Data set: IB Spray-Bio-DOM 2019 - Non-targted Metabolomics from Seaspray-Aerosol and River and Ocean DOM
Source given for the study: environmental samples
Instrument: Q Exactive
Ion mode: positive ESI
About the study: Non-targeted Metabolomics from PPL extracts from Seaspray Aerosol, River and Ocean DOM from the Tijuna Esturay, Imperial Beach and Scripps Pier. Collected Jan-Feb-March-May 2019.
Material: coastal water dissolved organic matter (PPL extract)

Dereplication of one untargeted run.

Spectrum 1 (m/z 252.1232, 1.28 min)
252.1235:100[C13H18NO4+ precursor] 124.0758:16[C7H10NO+] 234.1123:14[C13H16NO3+] 111.0441:7[C6H7O2+] 190.0864:3[C11H12NO2+] 208.0966:3[C11H14NO3+] 83.0492:2[C5H7O+] 234.1505:2 206.1180:2[C12H16NO2+] 136.0619:2 192.1023:1[C11H14NO2+] 188.1075:1[C12H14NO+] 220.0976:1[C12H14NO3+] 192.0654:1[C10H10NO3+] 162.0912:1[C10H12NO+] 206.0819:1[C11H12NO3+] 234.0759:1 166.1223:1[C10H16NO+] 136.0752:1[C8H10NO+] 144.9614:1 178.0868:1[C10H12NO2+] 216.1016:1[C13H14NO2+] 108.0809:1[C7H10N+] 104.1070:1[C5H14NO+] 127.0395:1[C6H7O3+] 235.1099:1 164.0708:1[C9H10NO2+] 192.1383:1 150.0914:1[C9H12NO+] 188.0707:1[C11H10NO2+] 194.1179:1[C11H16NO2+] 110.0602:1[C6H8NO+] 193.0978:1 208.1332:1 134.0960:1 224.1415:1
Annotation: Ion formula C13H18NO4+; adduct and structure open.

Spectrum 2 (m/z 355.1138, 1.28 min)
337.1028:100[C15H17N2O7+] 355.1139:61[C15H19N2O8+ precursor] 337.1401:58 309.1095:35 281.1131:33[C13H17N2O5+] 319.0942:29 291.0961:27[C11H17NO8+•] 319.1274:24 293.1485:19 338.0883:16[C15H16NO8+] 337.0590:15 293.1130:15[C14H17N2O5+] 263.1026:14[C13H15N2O4+] 292.0832:13 295.1277:13 248.0922:13[C13H14NO4+] 301.1123:13 308.9000:12 338.1339:12 203.0699:12[C12H11O3+] 223.1091:12 168.0651:11[C8H10NO3+] 163.0755:11[C10H11O2+] 247.1083:10[C13H15N2O3+] 159.0803:10[C11H11O+] 337.1768:10 127.0389:10[C6H7O3+] 138.0550:10[C7H8NO2+] 245.0831:10 267.0974:9[C12H15N2O5+] 199.0750:9[C13H11O2+] 273.0806:9 167.0703:9[C9H11O3+] 156.0662:9[C7H10NO3+] 235.1073:9[C12H15N2O3+] 145.0645:9[C10H9O+]
Annotation: Ion formula C15H19N2O8+; adduct and structure open.

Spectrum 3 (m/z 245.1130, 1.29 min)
203.1026:100[C8H15N2O4+] 185.0922:24[C8H13N2O3+] 144.0656:17[C6H10NO3+] 245.1134:12[C10H17N2O5+ precursor] 186.0761:11[C8H12NO4+] 88.0757:10[C4H10NO+] 99.0440:9[C5H7O2+] 140.0705:6[C7H10NO2+] 227.1043:5 136.0400:4[C7H6NO2+] 181.0980:4[C9H13N2O2+] 153.0664:4 199.1102:3 125.0707:3 157.1003:3 110.0602:2 168.0658:2 171.1163:2 227.1436:2 93.0701:2 143.0855:2 199.1478:2
Annotation: Ion formula C10H17N2O5+; adduct and structure open. Class: Carboxylic acids and derivatives.

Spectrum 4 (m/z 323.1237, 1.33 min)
323.1248:100[C15H19N2O6+ precursor] 305.1133:22[C15H17N2O5+] 277.1185:9[C14H17N2O4+] 287.1010:6 306.0982:5[C15H16NO6+] 189.0906:4[C12H13O2+] 305.1464:4 259.1077:4[C14H15N2O3+] 111.0442:3[C6H7O2+] 305.0770:3 279.1358:3 173.0961:3[C12H13O+] 261.1248:3 234.1136:3[C13H16NO3+] 99.0442:3[C5H7O2+] 151.0751:3[C9H11O2+] 216.1012:3[C13H14NO2+] 133.1010:3[C10H13+] 262.1068:3[C14H16NO4+] 133.0651:3[C9H9O+] 85.0286:3[C4H5O2+] 199.1130:3 288.0851:3 159.1169:2[C12H15+] 157.1016:2[C12H13+] 119.0856:2[C9H11+] 201.0920:2[C13H13O2+] 171.1167:2[C13H15+] 87.0441:2[C4H7O2+] 147.1175:2[C11H15+] 189.1279:2[C13H17O+] 171.0812:2[C12H11O+] 177.0908:2[C11H13O2+] 243.1137:2[C14H15N2O2+] 259.1321:2 260.0925:2[C14H14NO4+]
Annotation: Ion formula C15H19N2O6+; adduct and structure open.

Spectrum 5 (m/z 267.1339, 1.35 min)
267.1350:100[C13H19N2O4+ precursor] 249.1241:27[C13H17N2O3+] 231.1129:6[C13H15N2O2+] 120.0809:5[C8H10N+] 249.0907:5 117.0548:4[C5H9O3+] 161.0963:4[C11H13O+] 207.1019:3[C12H15O3+] 203.1200:3 119.0856:3[C9H11+] 151.0758:3[C9H11O2+] 89.0599:3[C4H9O2+] 250.1079:3[C13H16NO4+] 165.0912:2[C10H13O2+] 107.0855:2[C8H11+] 123.0802:2[C8H11O+] 81.0702:2[C6H9+] 133.1011:2[C10H13+] 221.0935:2 203.1434:2 189.0912:2[C12H13O2+] 193.1224:2[C12H17O2+] 179.1063:2[C11H15O2+] 175.1113:2[C12H15O+] 207.1381:2 161.0602:2[C10H9O2+] 149.0598:2[C9H9O2+] 231.1365:2 109.0652:2[C7H9O+] 203.1044:2 221.1326:2 147.0807:2[C10H11O+] 145.1015:2[C11H13+] 95.0861:2[C7H11+] 185.1328:2 147.0443:2[C9H7O2+]
Annotation: Likely formula C13H18N2O4 ([M+H]+, ion C13H19N2O4+).
